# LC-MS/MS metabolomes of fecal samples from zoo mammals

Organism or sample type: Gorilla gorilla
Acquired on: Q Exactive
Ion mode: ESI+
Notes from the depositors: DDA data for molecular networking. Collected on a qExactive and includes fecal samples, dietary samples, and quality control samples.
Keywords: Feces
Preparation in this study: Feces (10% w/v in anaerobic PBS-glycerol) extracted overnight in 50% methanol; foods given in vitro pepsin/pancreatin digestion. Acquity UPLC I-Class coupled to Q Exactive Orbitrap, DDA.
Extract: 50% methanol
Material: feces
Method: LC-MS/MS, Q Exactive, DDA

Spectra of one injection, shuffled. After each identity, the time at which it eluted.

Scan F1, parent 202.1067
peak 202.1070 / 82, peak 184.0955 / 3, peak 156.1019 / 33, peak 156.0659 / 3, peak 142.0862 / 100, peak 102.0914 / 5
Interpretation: Composition C9H16NO4+; not identified further. Likely class: Carboxylic acids and derivatives. Estimated probability 1.00. RT 0.73 min.
Fragment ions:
- 102.0914 C5H12NO+ loss of C4H4O3
- 142.0862 C7H12NO2+ loss of C2H4O2
- 156.1019 C8H14NO2+ loss of CH2O2
- 202.1070 C9H16NO4+ precursor

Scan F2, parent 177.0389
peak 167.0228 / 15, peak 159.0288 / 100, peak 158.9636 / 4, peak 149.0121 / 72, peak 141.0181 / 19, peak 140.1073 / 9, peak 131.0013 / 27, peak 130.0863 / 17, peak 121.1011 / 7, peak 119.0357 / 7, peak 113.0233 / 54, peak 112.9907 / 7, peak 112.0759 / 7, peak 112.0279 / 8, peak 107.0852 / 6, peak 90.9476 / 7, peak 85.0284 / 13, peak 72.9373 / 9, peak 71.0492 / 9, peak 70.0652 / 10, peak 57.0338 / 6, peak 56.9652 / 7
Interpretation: Composition C6H9O6+; not identified further. Another ion of the same compound would help confirm this. Estimated probability 0.96. RT 1.31 min.
Fragment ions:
- 57.0338 C3H5O+ loss of C3H4O5
- 71.0492 C4H7O+ loss of C2H2O5
- 85.0284 C4H5O2+ loss of C2H4O4
- 113.0233 C5H5O3+ loss of CH2O2 + H2O
- 141.0181 C6H5O4+ loss of 2 H2O
- 159.0288 C6H7O5+ loss of H2O

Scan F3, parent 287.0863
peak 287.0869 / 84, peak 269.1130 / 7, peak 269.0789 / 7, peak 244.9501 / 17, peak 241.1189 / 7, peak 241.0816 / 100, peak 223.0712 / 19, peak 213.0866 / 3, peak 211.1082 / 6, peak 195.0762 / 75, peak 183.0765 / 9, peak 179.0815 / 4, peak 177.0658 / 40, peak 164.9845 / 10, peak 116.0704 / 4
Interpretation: Likely formula C11H14N2O7 ([M+H]+, ion C11H15N2O7+). Estimated probability 0.83. RT 1.67 min.
Fragment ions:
- 177.0658 C9H9N2O2+ loss of C2H6O5
- 183.0765 C8H11N2O3+ loss of C3H4O4
- 195.0762 C9H11N2O3+ loss of C2H4O4
- 223.0712 C10H11N2O4+ loss of CH2O2 + H2O
- 241.0816 C10H13N2O5+ loss of CH2O2
- 287.0869 C11H15N2O7+ precursor

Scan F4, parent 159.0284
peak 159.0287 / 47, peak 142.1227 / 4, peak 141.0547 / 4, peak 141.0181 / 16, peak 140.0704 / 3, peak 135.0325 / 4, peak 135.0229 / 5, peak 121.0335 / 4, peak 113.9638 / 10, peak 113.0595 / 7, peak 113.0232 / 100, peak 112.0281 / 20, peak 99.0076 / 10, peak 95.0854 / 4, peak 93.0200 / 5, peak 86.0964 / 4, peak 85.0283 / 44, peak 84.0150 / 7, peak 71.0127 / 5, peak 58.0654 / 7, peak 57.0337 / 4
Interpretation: Composition C6H7O5+; not identified further. Another ion of the same compound would help confirm this. Estimated probability 0.95. RT 1.61 min.
Fragment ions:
- 57.0337 C3H5O+ loss of C3H2O4
- 71.0127 C3H3O2+ loss of C3H4O3
- 85.0283 C4H5O2+ loss of C2H2O3
- 99.0076 C4H3O3+ loss of C2H4O2
- 113.0232 C5H5O3+ loss of CH2O2
- 141.0181 C6H5O4+ loss of H2O
- 159.0287 C6H7O5+ precursor

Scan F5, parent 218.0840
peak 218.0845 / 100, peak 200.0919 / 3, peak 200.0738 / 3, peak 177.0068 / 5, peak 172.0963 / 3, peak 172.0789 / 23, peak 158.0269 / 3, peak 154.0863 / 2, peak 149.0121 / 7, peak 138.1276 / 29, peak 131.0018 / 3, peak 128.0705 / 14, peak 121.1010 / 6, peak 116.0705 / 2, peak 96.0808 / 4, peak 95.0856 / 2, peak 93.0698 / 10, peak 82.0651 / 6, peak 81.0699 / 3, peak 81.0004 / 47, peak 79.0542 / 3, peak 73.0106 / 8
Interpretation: Likely formula C9H15NO3S ([M+H]+, ion C9H16NO3S+). Estimated probability 0.74. RT 1.34 min.
Fragment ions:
- 73.0106 C3H5S+ loss of C6H11NO3
- 79.0542 C6H7+ loss of C3H9NO3S
- 81.0004 CH5O2S+ loss of C8H11NO
- 81.0699 C6H9+ loss of C3H7NO3S
- 82.0651 C5H8N+ loss of C4H8O3S
- 93.0698 C7H9+ loss of C2H7NO3S
- 95.0856 C7H11+ loss of C2H5NO3S
- 96.0808 C6H10N+ loss of C3H6O3S
- 116.0705 C5H10NO2+ loss of C4H6OS
- 121.1010 C9H13+ loss of H3NO3S
- 128.0705 C6H10NO2+ loss of C3H6OS
- 138.1276 C9H16N+ loss of SO3
- 154.0863 C8H12NO2+ loss of CH4OS
- 158.0269 C6H8NO2S+ loss of C3H8O
- 172.0789 C8H14NOS+ loss of CH2O2
- 172.0963 C8H14NO3+ loss of CH2S
- 200.0738 C9H14NO2S+ loss of H2O
- 218.0845 C9H16NO3S+ precursor

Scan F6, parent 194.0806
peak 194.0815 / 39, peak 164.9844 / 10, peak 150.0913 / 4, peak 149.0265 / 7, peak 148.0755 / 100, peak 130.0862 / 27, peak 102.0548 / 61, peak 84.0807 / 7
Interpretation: Composition C10H12NO3+; not identified further. Estimated probability 0.99. RT 1.58 min.
Fragment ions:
- 102.0548 C4H8NO2+ loss of C6H4O
- 148.0755 C9H10NO+ loss of CH2O2
- 150.0913 C9H12NO+ loss of CO2
- 194.0815 C10H12NO3+ precursor

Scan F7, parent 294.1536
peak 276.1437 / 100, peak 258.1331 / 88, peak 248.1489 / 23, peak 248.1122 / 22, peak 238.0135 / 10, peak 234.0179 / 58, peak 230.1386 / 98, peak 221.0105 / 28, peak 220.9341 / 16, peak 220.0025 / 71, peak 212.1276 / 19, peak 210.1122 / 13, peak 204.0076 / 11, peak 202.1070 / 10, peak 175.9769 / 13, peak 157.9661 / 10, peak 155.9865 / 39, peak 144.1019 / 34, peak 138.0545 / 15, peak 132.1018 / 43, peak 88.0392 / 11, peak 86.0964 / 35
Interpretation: Likely formula C12H23NO7 ([M+H]+, ion C12H24NO7+). Estimated probability 0.80. RT 1.66 min.
Fragment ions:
- 86.0964 C5H12N+
- 88.0392 C3H6NO2+
- 132.1018 C6H14NO2+ loss of C6H10O5
- 138.0545 C7H8NO2+ loss of C5H16O5
- 144.1019 C7H14NO2+ loss of C5H10O5
- 202.1070 C9H16NO4+ loss of C3H8O3
- 210.1122 C11H16NO3+ loss of CH8O4
- 212.1276 C11H18NO3+ loss of CH6O4
- 230.1386 C11H20NO4+ loss of CH2O2 + H2O
- 248.1122 C10H18NO6+ loss of C2H6O
- 248.1489 C11H22NO5+ loss of CH2O2
- 258.1331 C12H20NO5+ loss of 2 H2O
- 276.1437 C12H22NO6+ loss of H2O

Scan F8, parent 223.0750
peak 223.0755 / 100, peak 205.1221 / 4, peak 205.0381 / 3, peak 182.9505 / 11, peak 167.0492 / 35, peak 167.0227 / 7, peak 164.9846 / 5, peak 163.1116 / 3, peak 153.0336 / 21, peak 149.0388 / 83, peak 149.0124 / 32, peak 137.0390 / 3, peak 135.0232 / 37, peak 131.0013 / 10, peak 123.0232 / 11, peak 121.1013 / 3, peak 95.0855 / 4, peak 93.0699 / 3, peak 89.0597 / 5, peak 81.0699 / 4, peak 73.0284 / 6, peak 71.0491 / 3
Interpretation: Composition C10H16NaO2S+; not identified further. Another ion of the same compound would help confirm this. Estimated probability 0.93. RT 0.98 min.
Fragment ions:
- 73.0284 C3H5O2+ loss of C7H11NaS
- 81.0699 C6H9+ loss of C4H7NaO2S
- 95.0855 C7H11+ loss of C3H5NaO2S
- 123.0232 C5H8NaS+ loss of C5H8O2
- 135.0232 C6H8NaS+ loss of C4H8O2
- 149.0388 C7H10NaS+ loss of C3H6O2
- 153.0336 C6H10NaOS+ loss of C4H6O
- 167.0492 C7H12NaOS+ loss of C3H4O
- 223.0755 C10H16NaO2S+ precursor

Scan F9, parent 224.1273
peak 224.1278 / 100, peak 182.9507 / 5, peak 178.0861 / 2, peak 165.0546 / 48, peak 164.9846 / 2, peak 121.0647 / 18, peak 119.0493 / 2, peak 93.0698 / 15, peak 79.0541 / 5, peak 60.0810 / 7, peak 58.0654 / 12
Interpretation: Composition C12H18NO3+; not identified further. Estimated probability 1.00. RT 1.28 min.
Fragment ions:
- 58.0654 C3H8N+ loss of C9H10O3
- 60.0810 C3H10N+ loss of C9H8O3
- 79.0541 C6H7+ loss of C6H11NO3
- 93.0698 C7H9+ loss of C5H9NO3
- 121.0647 C8H9O+ loss of C4H9NO2
- 165.0546 C9H9O3+ loss of C3H9N
- 178.0861 C10H12NO2+ loss of C2H6O
- 224.1278 C12H18NO3+ precursor
Possible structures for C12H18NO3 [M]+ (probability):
- tyrosine betaine, C[N+](C)(C)C(Cc1ccc(O)cc1)C(=O)O 0.10
- C[N+](C)(C)CC(OC(=O)O)c1ccccc1 (in silico) 0.05
- not listed 0.85

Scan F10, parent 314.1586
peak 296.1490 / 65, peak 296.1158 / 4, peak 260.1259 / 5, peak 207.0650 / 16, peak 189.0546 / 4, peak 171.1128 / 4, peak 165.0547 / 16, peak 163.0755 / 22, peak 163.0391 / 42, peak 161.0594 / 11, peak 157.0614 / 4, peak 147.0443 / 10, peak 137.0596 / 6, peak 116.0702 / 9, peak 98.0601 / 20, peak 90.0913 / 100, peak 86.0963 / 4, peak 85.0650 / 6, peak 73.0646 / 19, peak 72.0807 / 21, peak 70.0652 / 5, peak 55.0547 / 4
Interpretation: Likely formula C15H23NO6 ([M+H]+, ion C15H24NO6+). Estimated probability 0.91. RT 1.95 min.
Fragment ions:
- 70.0652 C4H8N+
- 72.0807 C4H10N+
- 73.0646 C4H9O+
- 85.0650 C5H9O+
- 90.0913 C4H12NO+
- 98.0601 C5H8NO+
- 116.0702 C5H10NO2+ loss of C10H14O4
- 137.0596 C8H9O2+ loss of C7H15NO4
- 147.0443 C9H7O2+ loss of C6H17NO4
- 161.0594 C10H9O2+ loss of C5H15NO4
- 163.0391 C9H7O3+ loss of C6H17NO3
- 163.0755 C10H11O2+ loss of C5H13NO4
- 165.0547 C9H9O3+ loss of C6H15NO3
- 296.1490 C15H22NO5+ loss of H2O

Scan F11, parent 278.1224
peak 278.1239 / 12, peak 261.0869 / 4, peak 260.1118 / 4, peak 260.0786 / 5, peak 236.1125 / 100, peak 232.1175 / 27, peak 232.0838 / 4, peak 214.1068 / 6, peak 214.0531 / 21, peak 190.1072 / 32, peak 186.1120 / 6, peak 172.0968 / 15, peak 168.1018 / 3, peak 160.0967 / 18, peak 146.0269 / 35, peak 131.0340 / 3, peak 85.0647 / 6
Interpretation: Likely formula C11H19NO7 ([M+H]+, ion C11H20NO7+). Likely class: Carboxylic acids and derivatives. Estimated probability 0.97. RT 2.18 min.
Fragment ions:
- 85.0647 C5H9O+ loss of C6H11NO6
- 160.0967 C7H14NO3+ loss of C4H6O4
- 172.0968 C8H14NO3+ loss of C3H6O4
- 186.1120 C9H16NO3+ loss of C2H4O4
- 190.1072 C8H16NO4+ loss of C3H4O3
- 214.1068 C10H16NO4+ loss of CH2O2 + H2O
- 232.1175 C10H18NO5+ loss of CH2O2
- 236.1125 C9H18NO6+ loss of C2H2O
- 278.1239 C11H20NO7+ precursor

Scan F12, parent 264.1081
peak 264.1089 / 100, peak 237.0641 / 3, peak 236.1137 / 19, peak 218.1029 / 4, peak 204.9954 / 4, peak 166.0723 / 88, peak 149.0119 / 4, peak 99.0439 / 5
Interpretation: Likely formula C11H13N5O3 ([M+H]+, ion C11H14N5O3+). Estimated probability 0.85. RT 1.75 min.
Fragment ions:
- 99.0439 C5H7O2+ loss of C6H7N5O
- 166.0723 C6H8N5O+ loss of C5H6O2
- 218.1029 C10H12N5O+ loss of CH2O2
- 236.1137 C10H14N5O2+ loss of CO
- 264.1089 C11H14N5O3+ precursor

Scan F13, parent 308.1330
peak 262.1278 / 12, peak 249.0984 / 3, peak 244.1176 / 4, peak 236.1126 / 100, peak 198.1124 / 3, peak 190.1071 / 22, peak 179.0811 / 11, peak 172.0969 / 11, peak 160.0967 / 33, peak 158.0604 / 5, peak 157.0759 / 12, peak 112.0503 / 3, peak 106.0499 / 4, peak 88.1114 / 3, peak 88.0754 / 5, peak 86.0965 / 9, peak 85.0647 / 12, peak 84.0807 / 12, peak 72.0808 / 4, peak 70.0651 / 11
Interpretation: Likely formula C12H21NO8 ([M+H]+, ion C12H22NO8+). Estimated probability 0.95. RT 2.16 min.
Fragment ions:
- 70.0651 C4H8N+
- 72.0808 C4H10N+
- 84.0807 C5H10N+
- 85.0647 C5H9O+
- 86.0965 C5H12N+
- 88.0754 C4H10NO+
- 106.0499 C3H8NO3+
- 158.0604 C10H8NO+ loss of C2H14O7
- 160.0967 C7H14NO3+ loss of C5H8O5
- 172.0969 C8H14NO3+ loss of C4H8O5
- 190.1071 C8H16NO4+ loss of C4H6O4
- 236.1126 C9H18NO6+ loss of C3H4O2
- 262.1278 C11H20NO6+ loss of CH2O2

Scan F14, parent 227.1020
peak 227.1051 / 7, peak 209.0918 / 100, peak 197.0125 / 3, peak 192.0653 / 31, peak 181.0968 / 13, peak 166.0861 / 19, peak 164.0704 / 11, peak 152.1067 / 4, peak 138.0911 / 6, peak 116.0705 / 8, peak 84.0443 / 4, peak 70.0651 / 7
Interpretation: Likely formula C10H14N2O4 ([M+H]+, ion C10H15N2O4+). Estimated probability 0.86. RT 2.31 min.
Fragment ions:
- 70.0651 C4H8N+ loss of C6H7NO4
- 116.0705 C5H10NO2+ loss of C5H5NO2
- 138.0911 C8H12NO+ loss of C2H3NO3
- 164.0704 C9H10NO2+ loss of CH5NO2
- 166.0861 C9H12NO2+ loss of CH3NO2
- 181.0968 C9H13N2O2+ loss of CH2O2
- 192.0653 C10H10NO3+ loss of H2O + NH3
- 209.0918 C10H13N2O3+ loss of H2O
- 227.1051 C10H15N2O4+ precursor

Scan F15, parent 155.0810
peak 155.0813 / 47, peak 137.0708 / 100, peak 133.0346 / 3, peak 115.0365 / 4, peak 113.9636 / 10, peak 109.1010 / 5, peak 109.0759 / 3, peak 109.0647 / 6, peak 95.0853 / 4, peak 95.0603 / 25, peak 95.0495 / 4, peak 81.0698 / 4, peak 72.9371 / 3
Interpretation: Likely formula C7H10N2O2 ([M+H]+, ion C7H11N2O2+). Estimated probability 0.98. RT 0.73 min.
Fragment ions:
- 95.0495 C6H7O+ loss of CH4N2O
- 95.0603 C5H7N2+ loss of C2H4O2
- 137.0708 C7H9N2O+ loss of H2O
- 155.0813 C7H11N2O2+ precursor

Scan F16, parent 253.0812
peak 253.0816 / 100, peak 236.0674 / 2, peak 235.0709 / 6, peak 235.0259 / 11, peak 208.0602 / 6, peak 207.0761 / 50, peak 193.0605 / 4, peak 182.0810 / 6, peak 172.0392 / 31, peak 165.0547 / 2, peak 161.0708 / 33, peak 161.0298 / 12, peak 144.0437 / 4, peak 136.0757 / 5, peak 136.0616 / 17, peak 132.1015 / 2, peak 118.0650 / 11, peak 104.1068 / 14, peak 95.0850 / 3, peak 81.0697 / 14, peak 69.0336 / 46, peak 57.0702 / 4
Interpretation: Formula C11H12N2O5 ([M+H]+), rings plus double bonds: 7. No structure assigned. RT 1.96 min.
Fragment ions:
- 57.0702 C4H9+ loss of C7H4N2O5
- 69.0336 C4H5O+ loss of C7H8N2O4
- 81.0697 C6H9+ loss of C5H4N2O5
- 95.0850 C7H11+ loss of C4H2N2O5
- 118.0650 C8H8N+ loss of C3H5NO5
- 136.0757 C8H10NO+ loss of C3H3NO4
- 144.0437 C9H6NO+ loss of C2H7NO4
- 161.0708 C9H9N2O+ loss of C2H4O4
- 172.0392 C10H6NO2+ loss of CH7NO3
- 182.0810 C9H12NO3+ loss of C2HNO2
- 193.0605 C9H9N2O3+ loss of C2H4O2
- 207.0761 C10H11N2O3+ loss of CH2O2
- 208.0602 C10H10NO4+ loss of CH3NO
- 235.0709 C11H11N2O4+ loss of H2O
- 253.0816 C11H13N2O5+ precursor

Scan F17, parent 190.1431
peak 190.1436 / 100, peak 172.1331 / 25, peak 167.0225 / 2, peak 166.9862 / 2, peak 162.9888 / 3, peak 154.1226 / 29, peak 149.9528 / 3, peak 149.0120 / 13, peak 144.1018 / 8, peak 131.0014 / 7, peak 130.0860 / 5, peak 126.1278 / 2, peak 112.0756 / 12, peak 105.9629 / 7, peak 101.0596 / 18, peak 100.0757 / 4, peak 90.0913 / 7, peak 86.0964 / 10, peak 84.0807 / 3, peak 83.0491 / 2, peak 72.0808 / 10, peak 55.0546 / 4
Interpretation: Likely formula C9H19NO3 ([M+H]+, ion C9H20NO3+). Estimated probability 0.99. RT 1.87 min.
Fragment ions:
- 55.0546 C4H7+ loss of C5H13NO3
- 72.0808 C4H10N+ loss of C5H10O3
- 83.0491 C5H7O+ loss of C4H13NO2
- 84.0807 C5H10N+ loss of C4H10O3
- 86.0964 C5H12N+ loss of C4H8O3
- 90.0913 C4H12NO+ loss of C5H8O2
- 100.0757 C5H10NO+ loss of C4H10O2
- 101.0596 C5H9O2+ loss of C4H11NO
- 112.0756 C6H10NO+ loss of C3H10O2
- 126.1278 C8H16N+ loss of CH2O2 + H2O
- 130.0860 C6H12NO2+ loss of C3H8O
- 144.1018 C7H14NO2+ loss of C2H6O
- 154.1226 C9H16NO+ loss of 2 H2O
- 172.1331 C9H18NO2+ loss of H2O
- 190.1436 C9H20NO3+ precursor

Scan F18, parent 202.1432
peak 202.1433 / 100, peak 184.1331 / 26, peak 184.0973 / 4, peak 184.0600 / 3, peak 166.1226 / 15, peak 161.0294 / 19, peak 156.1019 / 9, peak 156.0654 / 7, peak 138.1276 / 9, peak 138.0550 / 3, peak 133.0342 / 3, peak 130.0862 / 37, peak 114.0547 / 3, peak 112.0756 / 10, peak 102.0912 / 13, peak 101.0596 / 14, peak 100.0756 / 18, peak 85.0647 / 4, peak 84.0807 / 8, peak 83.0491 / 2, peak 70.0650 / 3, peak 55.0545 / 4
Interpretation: Composition C10H20NO3+; not identified further. Estimated probability 1.00. RT 2.12 min.
Fragment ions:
- 55.0545 C4H7+ loss of C6H13NO3
- 70.0650 C4H8N+ loss of C6H12O3
- 83.0491 C5H7O+ loss of C5H13NO2
- 84.0807 C5H10N+ loss of C5H10O3
- 85.0647 C5H9O+ loss of C5H11NO2
- 100.0756 C5H10NO+ loss of C5H10O2
- 101.0596 C5H9O2+ loss of C5H11NO
- 102.0912 C5H12NO+ loss of C5H8O2
- 112.0756 C6H10NO+ loss of C4H10O2
- 114.0547 C5H8NO2+ loss of C5H12O
- 130.0862 C6H12NO2+ loss of C4H8O
- 138.1276 C9H16N+ loss of CH2O2 + H2O
- 156.1019 C8H14NO2+ loss of C2H6O
- 166.1226 C10H16NO+ loss of 2 H2O
- 184.1331 C10H18NO2+ loss of H2O
- 202.1433 C10H20NO3+ precursor

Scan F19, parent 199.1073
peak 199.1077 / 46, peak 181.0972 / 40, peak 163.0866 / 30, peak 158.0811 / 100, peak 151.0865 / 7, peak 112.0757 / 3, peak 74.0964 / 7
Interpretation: Best ion formula, uncertain: C9H15N2O3+. Estimated probability 0.76. RT 2.10 min.
Fragment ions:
- 74.0964 C4H12N+ loss of C5H3NO3
- 151.0865 C8H11N2O+ loss of CH4O2
- 158.0811 C7H12NO3+ loss of C2H3N
- 163.0866 C9H11N2O+ loss of 2 H2O
- 181.0972 C9H13N2O2+ loss of H2O
- 199.1077 C9H15N2O3+ precursor

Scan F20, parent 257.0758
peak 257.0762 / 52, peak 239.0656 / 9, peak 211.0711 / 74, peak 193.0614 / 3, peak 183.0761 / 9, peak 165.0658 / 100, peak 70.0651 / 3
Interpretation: Likely formula C10H12N2O6 ([M+H]+, ion C10H13N2O6+). Estimated probability 0.91. RT 2.16 min.
Fragment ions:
- 165.0658 C8H9N2O2+ loss of C2H4O4
- 183.0761 C8H11N2O3+ loss of C2H2O3
- 211.0711 C9H11N2O4+ loss of CH2O2
- 239.0656 C10H11N2O5+ loss of H2O
- 257.0762 C10H13N2O6+ precursor

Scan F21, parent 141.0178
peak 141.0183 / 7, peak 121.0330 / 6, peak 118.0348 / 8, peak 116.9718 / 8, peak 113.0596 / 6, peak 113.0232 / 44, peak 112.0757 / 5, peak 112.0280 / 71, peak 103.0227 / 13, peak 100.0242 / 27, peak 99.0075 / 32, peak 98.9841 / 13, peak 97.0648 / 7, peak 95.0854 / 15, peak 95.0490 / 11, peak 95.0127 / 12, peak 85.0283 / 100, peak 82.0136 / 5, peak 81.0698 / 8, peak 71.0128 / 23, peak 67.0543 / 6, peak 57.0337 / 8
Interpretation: Composition C6H5O4+; not identified further. Estimated probability 0.99. RT 1.59 min.
Fragment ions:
- 57.0337 C3H5O+ loss of C3O3
- 71.0128 C3H3O2+ loss of C3H2O2
- 85.0283 C4H5O2+ loss of C2O2
- 95.0127 C5H3O2+ loss of CH2O2
- 99.0075 C4H3O3+ loss of C2H2O
- 113.0232 C5H5O3+ loss of CO
- 141.0183 C6H5O4+ precursor

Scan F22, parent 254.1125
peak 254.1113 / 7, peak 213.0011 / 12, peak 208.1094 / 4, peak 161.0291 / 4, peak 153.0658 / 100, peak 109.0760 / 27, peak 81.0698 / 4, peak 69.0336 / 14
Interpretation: Likely formula C11H15N3O4 ([M+H]+, ion C11H16N3O4+). Likely class: Carboxylic acids and derivatives. Estimated probability 0.79. RT 0.77 min.
Fragment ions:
- 69.0336 C4H5O+ loss of C7H11N3O3
- 81.0698 C6H9+ loss of C5H7N3O4
- 109.0760 C6H9N2+ loss of C5H7NO4
- 153.0658 C7H9N2O2+ loss of C4H7NO2
- 254.1113 C11H16N3O4+ precursor

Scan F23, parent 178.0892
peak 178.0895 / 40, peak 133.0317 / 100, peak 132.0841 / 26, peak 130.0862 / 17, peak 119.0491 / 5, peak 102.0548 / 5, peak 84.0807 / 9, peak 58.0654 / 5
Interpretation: Likely formula C7H15NO2S ([M+H]+, ion C7H16NO2S+). Likely class: Carboxylic acids and derivatives. Estimated probability 0.99. RT 1.37 min.
Fragment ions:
- 58.0654 C3H8N+ loss of C4H8O2S
- 84.0807 C5H10N+ loss of C2H6O2S
- 102.0548 C4H8NO2+ loss of C3H8S
- 130.0862 C6H12NO2+ loss of CH4S
- 132.0841 C6H14NS+ loss of CH2O2
- 133.0317 C5H9O2S+ loss of C2H7N
- 178.0895 C7H16NO2S+ precursor
Possible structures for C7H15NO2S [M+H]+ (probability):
- 2-(ethylamino)-4-methylsulfanylbutanoic acid, CCNC(CCSC)C(=O)O 0.11
- not listed 0.89

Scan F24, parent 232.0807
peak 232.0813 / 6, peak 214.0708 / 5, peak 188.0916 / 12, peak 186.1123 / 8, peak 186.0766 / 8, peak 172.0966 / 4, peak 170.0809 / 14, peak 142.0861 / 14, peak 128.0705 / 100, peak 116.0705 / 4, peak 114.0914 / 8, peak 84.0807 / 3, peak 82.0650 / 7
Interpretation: Likely formula C9H13NO6 ([M+H]+, ion C9H14NO6+). Likely class: Carboxylic acids and derivatives. Estimated probability 0.91. RT 0.75 min.
Fragment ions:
- 82.0650 C5H8N+ loss of C4H6O6
- 114.0914 C6H12NO+ loss of C3H2O5
- 128.0705 C6H10NO2+ loss of C3H4O4
- 142.0861 C7H12NO2+ loss of C2H2O4
- 170.0809 C8H12NO3+ loss of CH2O3
- 186.0766 C8H12NO4+ loss of CH2O2
- 188.0916 C8H14NO4+ loss of CO2
- 214.0708 C9H12NO5+ loss of H2O
- 232.0813 C9H14NO6+ precursor

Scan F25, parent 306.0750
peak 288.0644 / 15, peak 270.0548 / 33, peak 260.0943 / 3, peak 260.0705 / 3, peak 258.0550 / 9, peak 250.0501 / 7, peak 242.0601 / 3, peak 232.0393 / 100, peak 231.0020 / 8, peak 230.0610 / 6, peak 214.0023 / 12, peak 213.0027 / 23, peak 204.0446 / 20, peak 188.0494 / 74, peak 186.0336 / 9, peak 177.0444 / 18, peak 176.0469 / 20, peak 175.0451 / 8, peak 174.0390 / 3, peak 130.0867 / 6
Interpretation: Formula only (level 4): C18H11NO4, [M+H]+. RT 1.04 min.
Fragment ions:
- 176.0469 C10H8O3+•
- 250.0501 C15H8NO3+ loss of C3H4O
- 288.0644 C18H10NO3+ loss of H2O
